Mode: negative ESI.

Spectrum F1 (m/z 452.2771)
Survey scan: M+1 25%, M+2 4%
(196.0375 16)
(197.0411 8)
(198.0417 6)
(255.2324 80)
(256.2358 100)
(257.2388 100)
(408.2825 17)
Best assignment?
[M-H]- of LPE 16:0, C21H44NO7P (rule-based lipid annotation). Branching and the place of the chain on the backbone are not determined. RT 5.6 min. Energy setting: 30.
Fragment ions: m/z 196.0375 C5H11NO5P-; m/z 255.2324 C16H31O2-

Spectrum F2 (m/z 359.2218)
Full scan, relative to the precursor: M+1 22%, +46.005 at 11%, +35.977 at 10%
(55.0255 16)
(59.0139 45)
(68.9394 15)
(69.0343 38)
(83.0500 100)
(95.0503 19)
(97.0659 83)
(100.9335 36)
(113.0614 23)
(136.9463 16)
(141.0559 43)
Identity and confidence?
Likely formula C22H32O4 ([M-H]-, ion C22H31O4-). Estimated probability 0.92. RT 5.6 min. Energy setting: 30.
Fragment ions: m/z 59.0139 C2H3O2-; m/z 69.0343 C4H5O-; m/z 83.0500 C5H7O-; m/z 95.0503 C6H7O-; m/z 97.0659 C6H9O-; m/z 113.0614 C6H9O2-; m/z 141.0559 C7H9O3-

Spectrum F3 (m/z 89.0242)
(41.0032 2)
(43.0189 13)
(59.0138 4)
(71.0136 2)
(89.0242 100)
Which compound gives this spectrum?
Ion formula C3H5O3-; adduct and structure open. Estimated probability 1.00. RT 5.7 min. Energy setting: 30.
Fragment ions: m/z 41.0032 C2HO-; m/z 43.0189 C2H3O-; m/z 59.0138 C2H3O2-; m/z 71.0136 C3H3O2-; m/z 89.0242 precursor

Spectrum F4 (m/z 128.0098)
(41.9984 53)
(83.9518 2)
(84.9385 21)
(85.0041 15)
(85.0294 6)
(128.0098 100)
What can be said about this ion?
Ion formula C3H2N3O3-; adduct and structure open. Estimated probability 1.00. RT 5.7 min. Energy setting: 30.
Fragment ions: m/z 41.9984 CNO-; m/z 85.0041 C2HN2O2-; m/z 128.0098 precursor

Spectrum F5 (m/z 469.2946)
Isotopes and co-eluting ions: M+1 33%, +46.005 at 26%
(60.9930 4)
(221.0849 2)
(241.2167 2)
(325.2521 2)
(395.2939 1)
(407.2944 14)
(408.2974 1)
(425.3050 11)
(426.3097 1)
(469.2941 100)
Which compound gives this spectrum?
Ion formula C29H41O5-; adduct and structure open. Estimated probability 1.00. RT 5.7 min. Energy setting: 30.
Fragment ions: m/z 60.9930 CHO3-; m/z 241.2167 C15H29O2-; m/z 325.2521 C23H33O-; m/z 395.2939 C27H39O2-; m/z 407.2944 C28H39O2-; m/z 425.3050 C28H41O3-; m/z 469.2941 precursor

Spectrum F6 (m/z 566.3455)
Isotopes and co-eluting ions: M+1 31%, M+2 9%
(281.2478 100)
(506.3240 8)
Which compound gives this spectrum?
Lipid: LPC 18:1 (C26H52NO7P, [M+HCOO]-). The chain is known only by its carbons and double bonds. RT 5.7 min. Energy setting: 30.
Fragment ions: m/z 281.2478 C18H33O2-; m/z 506.3240 C25H49NO7P-

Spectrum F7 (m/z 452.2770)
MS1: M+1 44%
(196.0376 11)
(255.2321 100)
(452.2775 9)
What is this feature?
[M-H]- of LPE 16:0, C21H44NO7P (rule-based lipid annotation). The spectrum gives chain length, not branching or attachment site. RT 5.7 min. Energy setting: 30.
Fragment ions: m/z 196.0376 C5H11NO5P-; m/z 255.2321 C16H31O2-; m/z 452.2775 precursor

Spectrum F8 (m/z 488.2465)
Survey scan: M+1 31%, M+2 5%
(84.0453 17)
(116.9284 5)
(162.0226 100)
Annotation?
Likely formula C27H39NO5S ([M-H]-, ion C27H38NO5S-). Estimated probability 0.96. RT 5.7 min. Energy setting: 30.
Possible structures for C27H39NO5S [M-H]- (probability): CCC=CCC=CCC=CCC=CCC=CCC=CC(CC(=O)O)SCC(NC(C)=O)C(=O)O (in silico): 15%; CCC=CCC=CCC=CCC=CCC=CC=CC(CCC(=O)O)SCC(NC(C)=O)C(=O)O (in silico): 3%; other: 82%
Fragment ions: m/z 84.0453 C4H6NO-; m/z 162.0226 C5H8NO3S-

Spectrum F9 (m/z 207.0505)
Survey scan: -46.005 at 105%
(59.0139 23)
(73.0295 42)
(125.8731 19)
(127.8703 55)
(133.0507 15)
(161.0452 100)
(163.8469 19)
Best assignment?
Ion formula C7H11O7-; adduct and structure open. Estimated probability 0.99. RT 5.7 min. Energy setting: 30.
Fragment ions: m/z 59.0139 C2H3O2-; m/z 73.0295 C3H5O2-; m/z 133.0507 C5H9O4-; m/z 161.0452 C6H9O5-

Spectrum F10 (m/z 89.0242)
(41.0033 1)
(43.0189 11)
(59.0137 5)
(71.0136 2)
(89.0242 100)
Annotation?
Ion formula C3H5O3-; adduct and structure open. Estimated probability 1.00. RT 5.7 min. Energy setting: 30.
Fragment ions: m/z 41.0033 C2HO-; m/z 43.0189 C2H3O-; m/z 59.0137 C2H3O2-; m/z 71.0136 C3H3O2-; m/z 89.0242 precursor

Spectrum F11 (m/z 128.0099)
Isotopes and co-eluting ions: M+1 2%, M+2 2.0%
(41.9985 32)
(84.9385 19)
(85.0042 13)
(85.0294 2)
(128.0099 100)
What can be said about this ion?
Ion formula C3H2N3O3-; adduct and structure open. Estimated probability 1.00. RT 5.7 min. Energy setting: 30.
Fragment ions: m/z 41.9985 CNO-; m/z 85.0042 C2HN2O2-; m/z 128.0099 precursor

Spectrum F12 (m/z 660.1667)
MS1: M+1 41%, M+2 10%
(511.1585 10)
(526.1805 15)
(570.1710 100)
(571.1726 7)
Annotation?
Formula C22H28FN9O14 ([M-H]-), rings plus double bonds: 13. No structure assigned. RT 5.8 min. Energy setting: 30.
Fragment ions: m/z 511.1585 C20H24FN6O9-; m/z 526.1805 C19H25FN9O8-; m/z 570.1710 C20H25FN9O10-

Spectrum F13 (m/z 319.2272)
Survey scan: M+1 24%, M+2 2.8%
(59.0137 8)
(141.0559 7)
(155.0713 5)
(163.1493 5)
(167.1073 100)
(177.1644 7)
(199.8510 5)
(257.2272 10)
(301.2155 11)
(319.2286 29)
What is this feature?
Likely formula C20H32O3 ([M-H]-, ion C20H31O3-). Estimated probability 0.92. RT 5.8 min. Energy setting: 30.
Fragment ions: m/z 59.0137 C2H3O2-; m/z 141.0559 C7H9O3-; m/z 155.0713 C8H11O3-; m/z 163.1493 C12H19-; m/z 167.1073 C10H15O2-; m/z 177.1644 C13H21-; m/z 257.2272 C19H29-; m/z 319.2286 precursor

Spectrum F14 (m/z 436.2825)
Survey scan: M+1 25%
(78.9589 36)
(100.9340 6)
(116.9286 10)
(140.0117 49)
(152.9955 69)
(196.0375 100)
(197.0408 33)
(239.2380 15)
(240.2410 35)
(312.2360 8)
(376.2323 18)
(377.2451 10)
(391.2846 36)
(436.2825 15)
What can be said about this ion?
Ion formula C21H43NO6P-; adduct and structure open. Likely class: Glycerophospholipids. Estimated probability 1.00. RT 5.8 min. Energy setting: 30.
Fragment ions: m/z 78.9589 O3P-; m/z 140.0117 C2H7NO4P-; m/z 152.9955 C3H6O5P-; m/z 196.0375 C5H11NO5P-; m/z 239.2380 C16H31O-; m/z 377.2451 C19H38O5P-; m/z 436.2825 precursor

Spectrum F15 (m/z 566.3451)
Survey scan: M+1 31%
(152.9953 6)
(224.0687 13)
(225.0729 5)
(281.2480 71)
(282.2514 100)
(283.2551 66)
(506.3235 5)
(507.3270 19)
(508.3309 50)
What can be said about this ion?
LPC 18:1, C26H52NO7P, [M+HCOO]-; lysophosphatidylcholine by its class-specific fragments. Double-bond position and branching are not determined. RT 5.8 min. Energy setting: 30.
Fragment ions: m/z 152.9953 C3H6O5P-; m/z 224.0687 C7H15NO5P-; m/z 281.2480 C18H33O2-; m/z 506.3235 C25H49NO7P-

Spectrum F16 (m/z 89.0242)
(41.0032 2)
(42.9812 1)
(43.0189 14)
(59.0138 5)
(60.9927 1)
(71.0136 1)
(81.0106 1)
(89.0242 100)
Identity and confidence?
Ion formula C3H5O3-; adduct and structure open. May be an in-source fragment. Estimated probability 1.00. RT 5.8 min. Energy setting: 30.
Fragment ions: m/z 41.0032 C2HO-; m/z 43.0189 C2H3O-; m/z 59.0138 C2H3O2-; m/z 60.9927 CHO3-; m/z 71.0136 C3H3O2-; m/z 89.0242 precursor

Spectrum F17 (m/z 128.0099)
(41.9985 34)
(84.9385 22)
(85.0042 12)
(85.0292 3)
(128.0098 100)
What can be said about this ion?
Ion formula C3H2N3O3-; adduct and structure open. Estimated probability 1.00. RT 5.8 min. Energy setting: 30.
Fragment ions: m/z 41.9985 CNO-; m/z 85.0042 C2HN2O2-; m/z 128.0098 precursor

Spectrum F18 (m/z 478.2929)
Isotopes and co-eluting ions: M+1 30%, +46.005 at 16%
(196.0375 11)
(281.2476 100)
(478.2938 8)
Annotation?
Fragments are those of a lysophosphatidylethanolamine. Mass fits LPE 18:1, C23H46NO7P, as [M-H]-. Double-bond position and branching are not determined. RT 5.8 min. Energy setting: 30.
Fragment ions: m/z 196.0375 C5H11NO5P-; m/z 281.2476 C18H33O2-; m/z 478.2938 precursor

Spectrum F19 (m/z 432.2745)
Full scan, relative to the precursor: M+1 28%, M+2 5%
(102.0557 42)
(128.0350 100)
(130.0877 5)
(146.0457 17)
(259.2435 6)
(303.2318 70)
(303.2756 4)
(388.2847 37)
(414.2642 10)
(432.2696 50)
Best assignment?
Ion formula C25H38NO5-; adduct and structure open. Likely class: Carboxylic acids and derivatives. Estimated probability 1.00. RT 5.9 min. Energy setting: 30.
Fragment ions: m/z 102.0557 C4H8NO2-; m/z 128.0350 C5H6NO3-; m/z 130.0877 C6H12NO2-; m/z 146.0457 C5H8NO4-; m/z 303.2318 C20H31O2-; m/z 388.2847 C24H38NO3-; m/z 414.2642 C25H36NO4-; m/z 432.2696 precursor

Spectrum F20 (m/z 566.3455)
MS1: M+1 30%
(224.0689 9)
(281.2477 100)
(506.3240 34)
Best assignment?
Fragments are those of a lysophosphatidylcholine. Mass fits LPC 18:1, C26H52NO7P, as [M+HCOO]-. The chain is known only by its carbons and double bonds. RT 5.9 min. Energy setting: 30.
Fragment ions: m/z 224.0689 C7H15NO5P-; m/z 281.2477 C18H33O2-; m/z 506.3240 C25H49NO7P-

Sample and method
Species: Mus musculus
Mass spectrometer: Thermo Orbitrap Exploris 120
Preparation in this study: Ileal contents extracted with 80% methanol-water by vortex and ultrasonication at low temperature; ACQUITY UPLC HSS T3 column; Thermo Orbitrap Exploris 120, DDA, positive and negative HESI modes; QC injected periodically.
Strain: C57BL/6J
Material: ileal contents
Time: 8 weeks
Extract: 80% methanol-water
Treatment: sodium fluoride (gavage)
Dose: 12 mg/kg
Project: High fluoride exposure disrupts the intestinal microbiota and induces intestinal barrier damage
